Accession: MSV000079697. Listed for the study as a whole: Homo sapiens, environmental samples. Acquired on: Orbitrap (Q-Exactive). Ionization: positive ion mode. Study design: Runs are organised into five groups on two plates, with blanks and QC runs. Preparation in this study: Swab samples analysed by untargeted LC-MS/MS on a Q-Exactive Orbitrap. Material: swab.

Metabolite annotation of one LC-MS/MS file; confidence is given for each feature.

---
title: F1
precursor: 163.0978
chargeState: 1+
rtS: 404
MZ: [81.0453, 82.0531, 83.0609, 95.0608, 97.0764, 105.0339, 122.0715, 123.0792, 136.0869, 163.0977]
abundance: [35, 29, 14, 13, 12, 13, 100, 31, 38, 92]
annotation: ["C4H5N2+ (loss of C4H6N2)", null, "C4H7N2+ (loss of C4H4N2)", "C5H7N2+ (loss of C3H4N2)", "C5H9N2+ (loss of C3H2N2)", null, "C6H8N3+ (loss of C2H3N)", null, "C7H10N3+ (loss of HCN)", "C8H11N4+ precursor"]
-> Ion formula C8H11N4+; adduct and structure open. (p = 1.00)

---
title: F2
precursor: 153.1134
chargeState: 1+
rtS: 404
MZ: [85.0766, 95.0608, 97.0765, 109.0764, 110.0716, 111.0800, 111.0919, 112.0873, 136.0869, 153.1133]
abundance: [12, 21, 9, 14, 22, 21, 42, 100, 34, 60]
annotation: ["C4H9N2+ (loss of C3H4N2)", "C5H7N2+ (loss of C2H6N2)", "C5H9N2+ (loss of C2H4N2)", "C6H9N2+ (loss of CH4N2)", "C5H8N3+ (loss of C2H5N)", null, "C6H11N2+ (loss of CH2N2)", "C5H10N3+ (loss of C2H3N)", "C7H10N3+ (loss of NH3)", "C7H13N4+ precursor"]
-> Ion formula C7H13N4+; adduct and structure open. (p = 1.00)

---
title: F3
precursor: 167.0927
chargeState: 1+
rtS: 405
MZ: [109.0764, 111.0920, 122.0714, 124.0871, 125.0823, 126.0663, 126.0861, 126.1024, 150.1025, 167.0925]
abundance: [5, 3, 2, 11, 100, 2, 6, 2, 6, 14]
annotation: ["C6H9N2+ (loss of CH2N2O)", null, null, "C6H10N3+ (loss of HNCO)", "C5H9N4+ (loss of C2H2O)", null, null, null, null, "C7H11N4O+ precursor"]
-> Ion formula C7H11N4O+; adduct and structure open. Class: Organonitrogen compounds. (p = 0.98)

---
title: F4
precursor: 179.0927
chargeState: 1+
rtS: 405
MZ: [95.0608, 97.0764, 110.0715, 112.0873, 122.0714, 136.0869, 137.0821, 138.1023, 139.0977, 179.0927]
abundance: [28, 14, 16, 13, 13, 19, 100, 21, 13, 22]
annotation: ["C5H7N2+ (loss of C3H4N2O)", "C5H9N2+ (loss of C3H2N2O)", "C5H8N3+ (loss of C3H3NO)", "C5H10N3+ (loss of C3HNO)", "C6H8N3+ (loss of C2H3NO)", "C7H10N3+ (loss of HNCO)", "C6H9N4+ (loss of C2H2O)", null, null, "C8H11N4O+ precursor"]
-> Ion formula C8H11N4O+; adduct and structure open. (p = 0.96)

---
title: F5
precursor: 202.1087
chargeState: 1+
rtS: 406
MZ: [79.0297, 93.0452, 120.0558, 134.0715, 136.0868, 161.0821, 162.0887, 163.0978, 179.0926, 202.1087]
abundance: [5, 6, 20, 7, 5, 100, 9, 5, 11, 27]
annotation: ["C4H3N2+", "C5H5N2+", "C6H6N3+ (loss of C4H6N2)", "C7H8N3+ (loss of C3H4N2)", "C7H10N3+ (loss of C3H2N2)", "C8H9N4+ (loss of C2H3N)", null, "C8H11N4+ (loss of C2HN)", null, "C10H12N5+ precursor"]
-> Ion formula C10H12N5+; adduct and structure open. (p = 0.99)

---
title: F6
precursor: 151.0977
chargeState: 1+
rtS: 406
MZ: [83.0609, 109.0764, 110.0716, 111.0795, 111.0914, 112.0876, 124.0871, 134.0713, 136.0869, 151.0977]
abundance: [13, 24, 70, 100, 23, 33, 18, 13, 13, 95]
annotation: ["C4H7N2+ (loss of C3H4N2)", "C6H9N2+ (loss of CH2N2)", "C5H8N3+ (loss of C2H3N)", null, "C6H11N2+ (loss of CN2)", "C5H10N3+ (loss of C2HN)", "C6H10N3+ (loss of HCN)", "C7H8N3+ (loss of NH3)", null, "C7H11N4+ precursor"]
-> Ion formula C7H11N4+; adduct and structure open. May be an in-source fragment. (p = 0.99)

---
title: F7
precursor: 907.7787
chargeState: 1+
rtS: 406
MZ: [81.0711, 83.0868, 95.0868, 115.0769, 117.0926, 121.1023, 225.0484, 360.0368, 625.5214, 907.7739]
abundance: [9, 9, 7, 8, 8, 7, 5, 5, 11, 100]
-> No annotation.

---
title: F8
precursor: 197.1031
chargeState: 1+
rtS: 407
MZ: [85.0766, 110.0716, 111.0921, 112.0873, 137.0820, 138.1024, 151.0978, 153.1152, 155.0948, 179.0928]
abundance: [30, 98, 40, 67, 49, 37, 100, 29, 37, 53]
annotation: ["C4H9N2+", "C5H8N3+ (loss of C3H5NO2)", "C6H11N2+ (loss of C2H2N2O2)", "C5H10N3+ (loss of C3H3NO2)", "C6H9N4+ (loss of C2H4O2)", "C7H12N3+ (loss of CHNO2)", "C7H11N4+ (loss of CH2O2)", null, null, "C8H11N4O+ (loss of H2O)"]
-> Ion C8H13N4O2+, likely [M+H]+ of C8H12N4O2; structure open. (p = 0.84).
Candidates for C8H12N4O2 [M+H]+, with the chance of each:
  2-acetamido-3-(1H-imidazol-5-yl)propanamide, CC(=O)NC(Cc1cnc[nH]1)C(N)=O: 0.09
  N-acetyl-2-amino-3-(1H-imidazol-5-yl)propanamide, CC(=O)NC(=O)C(N)Cc1cnc[nH]1: 0.06
  CC(=N)NC(Cc1cnc[nH]1)C(=O)O (in silico): 0.03
  other: 0.82

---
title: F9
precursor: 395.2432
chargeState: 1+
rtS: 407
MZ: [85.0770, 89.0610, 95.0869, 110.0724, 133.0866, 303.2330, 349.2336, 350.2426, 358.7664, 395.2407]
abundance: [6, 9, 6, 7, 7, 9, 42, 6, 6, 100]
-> Unknown.

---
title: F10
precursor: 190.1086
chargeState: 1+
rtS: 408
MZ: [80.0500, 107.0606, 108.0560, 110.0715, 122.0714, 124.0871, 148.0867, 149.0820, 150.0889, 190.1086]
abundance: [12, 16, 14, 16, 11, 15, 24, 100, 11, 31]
annotation: ["C5H6N+", "C6H7N2+ (loss of C3H5N3)", "C5H6N3+ (loss of C4H6N2)", "C5H8N3+ (loss of C4H4N2)", "C6H8N3+ (loss of C3H4N2)", "C6H10N3+ (loss of C3H2N2)", "C8H10N3+ (loss of CH2N2)", "C7H9N4+ (loss of C2H3N)", null, "C9H12N5+ precursor"]
-> Ion formula C9H12N5+; adduct and structure open. (p = 0.97)

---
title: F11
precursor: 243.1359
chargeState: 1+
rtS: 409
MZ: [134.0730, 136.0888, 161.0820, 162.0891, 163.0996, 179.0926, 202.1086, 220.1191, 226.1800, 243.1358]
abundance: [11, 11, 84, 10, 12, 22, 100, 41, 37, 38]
annotation: [null, null, "C8H9N4+ (loss of C4H6N2)", null, null, null, "C10H12N5+ (loss of C2H3N)", null, null, "C12H15N6+ precursor"]
-> Ion formula C12H15N6+; adduct and structure open. This ion alone may not settle the call. (p = 0.95)

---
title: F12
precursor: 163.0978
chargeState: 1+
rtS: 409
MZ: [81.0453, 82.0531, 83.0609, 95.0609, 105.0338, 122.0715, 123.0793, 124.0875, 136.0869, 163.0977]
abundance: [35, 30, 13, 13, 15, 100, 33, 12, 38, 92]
annotation: ["C4H5N2+ (loss of C4H6N2)", null, "C4H7N2+ (loss of C4H4N2)", "C5H7N2+ (loss of C3H4N2)", null, "C6H8N3+ (loss of C2H3N)", null, "C6H10N3+ (loss of C2HN)", "C7H10N3+ (loss of HCN)", "C8H11N4+ precursor"]
-> Ion formula C8H11N4+; adduct and structure open. (p = 1.00)

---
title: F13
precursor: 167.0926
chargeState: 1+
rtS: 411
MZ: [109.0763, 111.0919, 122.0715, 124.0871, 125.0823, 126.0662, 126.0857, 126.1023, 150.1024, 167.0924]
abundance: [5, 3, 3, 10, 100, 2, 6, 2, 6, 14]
annotation: ["C6H9N2+ (loss of CH2N2O)", null, null, "C6H10N3+ (loss of HNCO)", "C5H9N4+ (loss of C2H2O)", null, null, null, null, "C7H11N4O+ precursor"]
-> Ion formula C7H11N4O+; adduct and structure open. Class: Organonitrogen compounds. (p = 0.98)

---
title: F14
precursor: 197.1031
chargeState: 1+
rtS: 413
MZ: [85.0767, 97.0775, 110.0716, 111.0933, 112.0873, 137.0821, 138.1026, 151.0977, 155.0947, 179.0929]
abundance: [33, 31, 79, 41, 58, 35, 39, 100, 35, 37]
annotation: ["C4H9N2+", null, "C5H8N3+ (loss of C3H5NO2)", null, "C5H10N3+ (loss of C3H3NO2)", "C6H9N4+ (loss of C2H4O2)", "C7H12N3+ (loss of CHNO2)", "C7H11N4+ (loss of CH2O2)", null, "C8H11N4O+ (loss of H2O)"]
-> Ion C8H13N4O2+, likely [M+H]+ of C8H12N4O2; structure open. (p = 0.83).
Candidates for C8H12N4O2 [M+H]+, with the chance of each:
  2-acetamido-3-(1H-imidazol-5-yl)propanamide, CC(=O)NC(Cc1cnc[nH]1)C(N)=O: 0.09
  N-acetyl-2-amino-3-(1H-imidazol-5-yl)propanamide, CC(=O)NC(=O)C(N)Cc1cnc[nH]1: 0.06
  CC(=N)NC(Cc1cnc[nH]1)C(=O)O (in silico): 0.03
  other: 0.82

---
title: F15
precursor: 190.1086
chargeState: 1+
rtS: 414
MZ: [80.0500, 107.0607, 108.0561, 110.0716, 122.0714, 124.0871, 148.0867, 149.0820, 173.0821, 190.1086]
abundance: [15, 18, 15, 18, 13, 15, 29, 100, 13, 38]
annotation: ["C5H6N+", "C6H7N2+ (loss of C3H5N3)", "C5H6N3+ (loss of C4H6N2)", "C5H8N3+ (loss of C4H4N2)", "C6H8N3+ (loss of C3H4N2)", "C6H10N3+ (loss of C3H2N2)", "C8H10N3+ (loss of CH2N2)", "C7H9N4+ (loss of C2H3N)", "C9H9N4+ (loss of NH3)", "C9H12N5+ precursor"]
-> Ion formula C9H12N5+; adduct and structure open. (p = 0.97)

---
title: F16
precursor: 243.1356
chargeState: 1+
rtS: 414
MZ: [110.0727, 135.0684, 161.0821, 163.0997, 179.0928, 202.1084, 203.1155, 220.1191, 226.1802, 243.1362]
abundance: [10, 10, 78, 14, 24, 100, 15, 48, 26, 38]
annotation: [null, null, "C8H9N4+ (loss of C4H6N2)", null, null, "C10H12N5+ (loss of C2H3N)", null, null, null, "C12H15N6+ precursor"]
-> Ion formula C12H15N6+; adduct and structure open. This ion alone may not settle the call. (p = 0.97)

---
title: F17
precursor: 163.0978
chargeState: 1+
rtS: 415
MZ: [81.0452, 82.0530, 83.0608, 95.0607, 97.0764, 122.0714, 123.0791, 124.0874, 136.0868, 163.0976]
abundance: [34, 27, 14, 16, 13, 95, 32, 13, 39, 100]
annotation: ["C4H5N2+ (loss of C4H6N2)", null, "C4H7N2+ (loss of C4H4N2)", "C5H7N2+ (loss of C3H4N2)", "C5H9N2+ (loss of C3H2N2)", "C6H8N3+ (loss of C2H3N)", null, "C6H10N3+ (loss of C2HN)", "C7H10N3+ (loss of HCN)", "C8H11N4+ precursor"]
-> Ion formula C8H11N4+; adduct and structure open. (p = 1.00)

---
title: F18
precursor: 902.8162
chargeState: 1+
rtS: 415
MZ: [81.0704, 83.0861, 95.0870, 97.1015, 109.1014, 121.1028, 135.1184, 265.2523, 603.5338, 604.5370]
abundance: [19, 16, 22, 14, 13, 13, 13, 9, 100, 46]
annotation: ["C6H9+", "C6H11+", null, "C7H13+", "C8H13+", null, null, "C18H33O+", "C39H71O4+", null]
-> Lipid: TG 54:3 (C57H104O6, [M+NH4]+).

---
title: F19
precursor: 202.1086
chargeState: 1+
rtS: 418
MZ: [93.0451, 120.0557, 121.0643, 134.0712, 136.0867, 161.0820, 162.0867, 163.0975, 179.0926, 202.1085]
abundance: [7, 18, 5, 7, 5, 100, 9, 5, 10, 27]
annotation: ["C5H5N2+", "C6H6N3+ (loss of C4H6N2)", null, "C7H8N3+ (loss of C3H4N2)", "C7H10N3+ (loss of C3H2N2)", "C8H9N4+ (loss of C2H3N)", null, "C8H11N4+ (loss of C2HN)", null, "C10H12N5+ precursor"]
-> Ion formula C10H12N5+; adduct and structure open. (p = 0.99)

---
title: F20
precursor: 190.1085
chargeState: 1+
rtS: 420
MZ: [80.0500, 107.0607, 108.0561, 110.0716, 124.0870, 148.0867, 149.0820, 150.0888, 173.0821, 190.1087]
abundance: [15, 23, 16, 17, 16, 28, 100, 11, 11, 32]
annotation: ["C5H6N+", "C6H7N2+ (loss of C3H5N3)", "C5H6N3+ (loss of C4H6N2)", "C5H8N3+ (loss of C4H4N2)", "C6H10N3+ (loss of C3H2N2)", "C8H10N3+ (loss of CH2N2)", "C7H9N4+ (loss of C2H3N)", null, "C9H9N4+ (loss of NH3)", "C9H12N5+ precursor"]
-> Ion formula C9H12N5+; adduct and structure open. (p = 0.97)

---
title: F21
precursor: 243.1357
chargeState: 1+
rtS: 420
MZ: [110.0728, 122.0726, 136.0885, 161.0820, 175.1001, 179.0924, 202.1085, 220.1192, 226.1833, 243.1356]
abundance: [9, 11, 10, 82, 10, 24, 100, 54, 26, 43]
annotation: [null, null, null, "C8H9N4+ (loss of C4H6N2)", null, null, "C10H12N5+ (loss of C2H3N)", null, null, "C12H15N6+ precursor"]
-> Ion formula C12H15N6+; adduct and structure open. This ion alone may not settle the call. (p = 0.97)

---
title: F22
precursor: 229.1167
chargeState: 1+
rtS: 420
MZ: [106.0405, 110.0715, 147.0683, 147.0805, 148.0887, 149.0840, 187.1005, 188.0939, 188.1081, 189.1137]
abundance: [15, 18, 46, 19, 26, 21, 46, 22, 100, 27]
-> No confident match or formula.

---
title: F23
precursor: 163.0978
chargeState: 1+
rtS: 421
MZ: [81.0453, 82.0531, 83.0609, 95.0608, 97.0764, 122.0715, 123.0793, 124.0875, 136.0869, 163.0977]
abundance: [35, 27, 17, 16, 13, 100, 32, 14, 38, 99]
annotation: ["C4H5N2+ (loss of C4H6N2)", null, "C4H7N2+ (loss of C4H4N2)", "C5H7N2+ (loss of C3H4N2)", "C5H9N2+ (loss of C3H2N2)", "C6H8N3+ (loss of C2H3N)", null, "C6H10N3+ (loss of C2HN)", "C7H10N3+ (loss of HCN)", "C8H11N4+ precursor"]
-> Ion formula C8H11N4+; adduct and structure open. (p = 1.00)

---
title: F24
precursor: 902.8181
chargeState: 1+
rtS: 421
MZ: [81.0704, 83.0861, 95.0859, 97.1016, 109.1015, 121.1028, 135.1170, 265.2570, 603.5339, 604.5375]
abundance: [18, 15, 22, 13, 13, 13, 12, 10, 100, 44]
annotation: ["C6H9+", "C6H11+", "C7H11+", "C7H13+", "C8H13+", null, "C10H15+", null, "C39H71O4+", null]
-> Lipid: TG 54:3 (C57H104O6, [M+NH4]+). Sum composition; the individual chains are not resolved.

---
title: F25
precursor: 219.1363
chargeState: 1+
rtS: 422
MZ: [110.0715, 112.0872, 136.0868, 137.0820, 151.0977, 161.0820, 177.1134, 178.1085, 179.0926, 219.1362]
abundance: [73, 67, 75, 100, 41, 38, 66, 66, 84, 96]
annotation: ["C5H8N3+", "C5H10N3+", "C7H10N3+ (loss of C3H5N3)", "C6H9N4+ (loss of C4H6N2)", "C7H11N4+ (loss of C3H4N2)", "C8H9N4+ (loss of C2H6N2)", null, "C8H12N5+ (loss of C2H3N)", null, "C10H15N6+ precursor"]
-> Ion formula C10H15N6+; adduct and structure open. (p = 0.97)

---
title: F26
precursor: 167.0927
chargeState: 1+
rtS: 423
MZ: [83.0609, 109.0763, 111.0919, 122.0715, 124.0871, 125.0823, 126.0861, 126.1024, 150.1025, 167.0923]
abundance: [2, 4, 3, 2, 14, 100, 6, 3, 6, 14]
annotation: [null, "C6H9N2+ (loss of CH2N2O)", null, null, "C6H10N3+ (loss of HNCO)", "C5H9N4+ (loss of C2H2O)", null, null, null, "C7H11N4O+ precursor"]
-> Ion C7H11N4O+, likely [M+H]+ of C7H10N4O; structure open. Class: Organonitrogen compounds. (p = 0.95).
Candidates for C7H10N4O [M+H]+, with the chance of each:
  CC(=O)Nc1nc(C)nc(C)n1 (in silico): 0.06
  CC(=O)Nc1nnc(C)c(C)n1 (in silico): 0.05
  N-[6-(methylamino)pyrimidin-4-yl]acetamide, CNc1cc(NC(C)=O)ncn1: 0.04
  other: 0.85

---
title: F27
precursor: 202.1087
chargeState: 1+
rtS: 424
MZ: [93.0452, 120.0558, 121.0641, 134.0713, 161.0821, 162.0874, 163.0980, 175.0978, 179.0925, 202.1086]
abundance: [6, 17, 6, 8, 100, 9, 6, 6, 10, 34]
annotation: ["C5H5N2+", "C6H6N3+ (loss of C4H6N2)", null, "C7H8N3+ (loss of C3H4N2)", "C8H9N4+ (loss of C2H3N)", null, "C8H11N4+ (loss of C2HN)", "C9H11N4+ (loss of HCN)", null, "C10H12N5+ precursor"]
-> Ion formula C10H12N5+; adduct and structure open. (p = 0.99)

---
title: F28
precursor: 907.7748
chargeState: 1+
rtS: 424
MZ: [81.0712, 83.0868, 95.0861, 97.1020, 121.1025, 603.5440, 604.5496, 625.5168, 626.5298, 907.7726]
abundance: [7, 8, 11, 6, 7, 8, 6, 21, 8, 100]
annotation: [null, null, "C7H11+", "C7H13+", null, null, null, "C39H70NaO4+", "C41H70O4+•", "C57H104NaO6+ precursor"]
-> Tentative composition C57H104NaO6+. Class: Glycerolipids. (p = 0.56)

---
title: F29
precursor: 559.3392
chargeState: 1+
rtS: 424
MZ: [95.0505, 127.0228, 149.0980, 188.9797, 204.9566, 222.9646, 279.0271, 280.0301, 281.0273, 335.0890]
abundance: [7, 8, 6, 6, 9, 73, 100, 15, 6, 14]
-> No confident match or formula.

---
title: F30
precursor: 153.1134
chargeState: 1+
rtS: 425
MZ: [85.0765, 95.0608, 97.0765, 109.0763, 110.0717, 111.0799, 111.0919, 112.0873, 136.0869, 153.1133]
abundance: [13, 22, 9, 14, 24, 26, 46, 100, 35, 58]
annotation: ["C4H9N2+ (loss of C3H4N2)", "C5H7N2+ (loss of C2H6N2)", "C5H9N2+ (loss of C2H4N2)", "C6H9N2+ (loss of CH4N2)", "C5H8N3+ (loss of C2H5N)", null, "C6H11N2+ (loss of CH2N2)", "C5H10N3+ (loss of C2H3N)", "C7H10N3+ (loss of NH3)", "C7H13N4+ precursor"]
-> Ion formula C7H13N4+; adduct and structure open. (p = 1.00)

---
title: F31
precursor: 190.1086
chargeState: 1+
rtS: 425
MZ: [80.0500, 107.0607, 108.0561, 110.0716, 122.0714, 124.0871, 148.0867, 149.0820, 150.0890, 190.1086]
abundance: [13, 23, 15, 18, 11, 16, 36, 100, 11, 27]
annotation: ["C5H6N+", "C6H7N2+ (loss of C3H5N3)", "C5H6N3+ (loss of C4H6N2)", "C5H8N3+ (loss of C4H4N2)", "C6H8N3+ (loss of C3H4N2)", "C6H10N3+ (loss of C3H2N2)", "C8H10N3+ (loss of CH2N2)", "C7H9N4+ (loss of C2H3N)", null, "C9H12N5+ precursor"]
-> Ion formula C9H12N5+; adduct and structure open. (p = 0.97)

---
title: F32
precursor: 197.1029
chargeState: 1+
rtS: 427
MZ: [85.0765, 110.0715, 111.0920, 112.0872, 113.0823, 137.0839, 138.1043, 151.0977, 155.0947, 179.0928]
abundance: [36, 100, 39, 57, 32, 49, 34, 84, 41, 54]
annotation: ["C4H9N2+", "C5H8N3+ (loss of C3H5NO2)", "C6H11N2+ (loss of C2H2N2O2)", "C5H10N3+ (loss of C3H3NO2)", "C4H9N4+ (loss of C4H4O2)", null, null, "C7H11N4+ (loss of CH2O2)", null, "C8H11N4O+ (loss of H2O)"]
-> Ion C8H13N4O2+, likely [M+H]+ of C8H12N4O2; structure open. (p = 0.84).
Candidates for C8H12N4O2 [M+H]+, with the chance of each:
  2-acetamido-3-(1H-imidazol-5-yl)propanamide, CC(=O)NC(Cc1cnc[nH]1)C(N)=O: 0.09
  N-acetyl-2-amino-3-(1H-imidazol-5-yl)propanamide, CC(=O)NC(=O)C(N)Cc1cnc[nH]1: 0.06
  CC(=N)NC(Cc1cnc[nH]1)C(=O)O (in silico): 0.03
  other: 0.82

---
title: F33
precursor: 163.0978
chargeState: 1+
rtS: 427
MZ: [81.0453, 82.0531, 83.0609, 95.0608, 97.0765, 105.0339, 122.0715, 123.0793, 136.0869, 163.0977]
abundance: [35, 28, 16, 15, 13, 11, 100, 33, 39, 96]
annotation: ["C4H5N2+ (loss of C4H6N2)", null, "C4H7N2+ (loss of C4H4N2)", "C5H7N2+ (loss of C3H4N2)", "C5H9N2+ (loss of C3H2N2)", null, "C6H8N3+ (loss of C2H3N)", null, "C7H10N3+ (loss of HCN)", "C8H11N4+ precursor"]
-> Ion formula C8H11N4+; adduct and structure open. (p = 1.00)

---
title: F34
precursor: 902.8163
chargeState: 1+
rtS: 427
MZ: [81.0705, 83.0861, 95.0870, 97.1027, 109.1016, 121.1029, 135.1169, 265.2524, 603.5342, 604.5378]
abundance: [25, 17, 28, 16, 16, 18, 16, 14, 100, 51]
annotation: ["C6H9+", "C6H11+", null, null, "C8H13+", null, "C10H15+", "C18H33O+", "C39H71O4+", null]
-> [M+NH4]+ of TG 54:3, C57H104O6 (rule-based lipid annotation).

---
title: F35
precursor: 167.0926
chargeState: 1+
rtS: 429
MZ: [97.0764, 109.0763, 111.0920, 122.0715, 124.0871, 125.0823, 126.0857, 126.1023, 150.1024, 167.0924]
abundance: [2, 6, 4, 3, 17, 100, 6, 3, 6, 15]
annotation: [null, "C6H9N2+ (loss of CH2N2O)", null, null, "C6H10N3+ (loss of HNCO)", "C5H9N4+ (loss of C2H2O)", null, null, null, "C7H11N4O+ precursor"]
-> Ion C7H11N4O+, likely [M+H]+ of C7H10N4O; structure open. Class: Organonitrogen compounds. (p = 0.95).
Candidates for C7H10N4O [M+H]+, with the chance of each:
  CC(=O)Nc1nc(C)nc(C)n1 (in silico): 0.06
  CC(=O)Nc1nnc(C)c(C)n1 (in silico): 0.05
  N-[6-(methylamino)pyrimidin-4-yl]acetamide, CNc1cc(NC(C)=O)ncn1: 0.04
  other: 0.85

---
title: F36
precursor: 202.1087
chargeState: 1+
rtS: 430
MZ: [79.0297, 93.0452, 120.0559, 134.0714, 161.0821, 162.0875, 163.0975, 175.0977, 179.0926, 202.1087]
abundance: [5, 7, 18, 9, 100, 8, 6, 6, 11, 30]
annotation: ["C4H3N2+", "C5H5N2+", "C6H6N3+ (loss of C4H6N2)", "C7H8N3+ (loss of C3H4N2)", "C8H9N4+ (loss of C2H3N)", null, "C8H11N4+ (loss of C2HN)", "C9H11N4+ (loss of HCN)", null, "C10H12N5+ precursor"]
-> Ion formula C10H12N5+; adduct and structure open. (p = 0.99)

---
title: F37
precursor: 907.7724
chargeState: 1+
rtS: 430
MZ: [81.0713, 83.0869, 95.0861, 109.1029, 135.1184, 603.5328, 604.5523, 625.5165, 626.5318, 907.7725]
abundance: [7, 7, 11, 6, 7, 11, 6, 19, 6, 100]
annotation: [null, null, "C7H11+", null, null, "C37H72NaO4+", null, "C39H70NaO4+", null, "C57H104NaO6+ precursor"]
-> [M+Na]+ of C57H104O6. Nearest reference: TG 54:3; the fit is partial. Only the total of carbons and double bonds is known. Class: triacylglycerol.

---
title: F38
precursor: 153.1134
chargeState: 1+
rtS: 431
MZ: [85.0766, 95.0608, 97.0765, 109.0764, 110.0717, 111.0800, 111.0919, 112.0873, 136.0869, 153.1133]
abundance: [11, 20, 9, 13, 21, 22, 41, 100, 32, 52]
annotation: ["C4H9N2+ (loss of C3H4N2)", "C5H7N2+ (loss of C2H6N2)", "C5H9N2+ (loss of C2H4N2)", "C6H9N2+ (loss of CH4N2)", "C5H8N3+ (loss of C2H5N)", null, "C6H11N2+ (loss of CH2N2)", "C5H10N3+ (loss of C2H3N)", "C7H10N3+ (loss of NH3)", "C7H13N4+ precursor"]
-> Ion formula C7H13N4+; adduct and structure open. (p = 1.00)
